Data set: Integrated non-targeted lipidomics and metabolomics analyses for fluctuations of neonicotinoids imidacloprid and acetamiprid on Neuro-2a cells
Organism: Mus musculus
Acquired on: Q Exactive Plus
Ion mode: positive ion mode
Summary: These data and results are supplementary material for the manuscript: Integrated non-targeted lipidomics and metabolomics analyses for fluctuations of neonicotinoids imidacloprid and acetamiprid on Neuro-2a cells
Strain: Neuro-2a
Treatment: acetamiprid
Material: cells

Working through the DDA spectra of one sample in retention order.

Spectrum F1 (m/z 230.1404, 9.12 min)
110.0717 16 C5H8N3+
148.0868 28 C8H10N3+
149.0823 20 C7H9N4+
161.0823 16 C8H9N4+
163.0979 15 C8H11N4+
187.0980 23 C10H11N4+
188.0930 31 C9H10N5+
189.1143 29 C10H13N4+
190.1085 17 C9H12N5+
230.1403 100 C12H16N5+ precursor
Best ion formula, uncertain: C12H16N5+. Estimated probability 0.53.

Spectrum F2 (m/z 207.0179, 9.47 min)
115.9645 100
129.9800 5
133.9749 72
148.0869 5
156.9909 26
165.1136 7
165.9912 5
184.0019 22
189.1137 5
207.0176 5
No confident match or formula.

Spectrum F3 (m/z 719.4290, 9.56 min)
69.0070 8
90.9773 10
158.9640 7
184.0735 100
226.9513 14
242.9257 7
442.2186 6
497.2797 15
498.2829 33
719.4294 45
Unassigned.

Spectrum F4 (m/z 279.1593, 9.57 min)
57.0707 9 C4H9+
90.9772 12
110.0719 4
111.0920 4
112.0873 4
149.0235 100 C8H5O3+
150.0267 8
238.1095 4
253.1205 4
279.1585 7 C16H23O4+ precursor
Ion C16H23O4+, likely [M+H]+ of C16H22O4; structure open. Class: Benzene and substituted derivatives. Estimated probability 0.92.
Chance of each structure for C16H22O4 [M+H]+: 0.07 Dibutyl phthalate, CCCCOC(=O)c1ccccc1C(=O)OCCCC; 0.05 Octyl hydrogen phthalate, CCCCCCCCOC(=O)c1ccccc1C(=O)O; 0.04 O=C1CCC2(CC1)OOC1(O2)C2CC3CC(C2)CC1C3; 0.03 Diisobutyl phthalate, CC(C)COC(=O)c1ccccc1C(=O)OCC(C)C; 0.81 none of these

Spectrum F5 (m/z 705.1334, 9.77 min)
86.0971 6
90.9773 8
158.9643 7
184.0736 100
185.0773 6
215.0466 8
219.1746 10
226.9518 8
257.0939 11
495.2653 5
Unassigned.
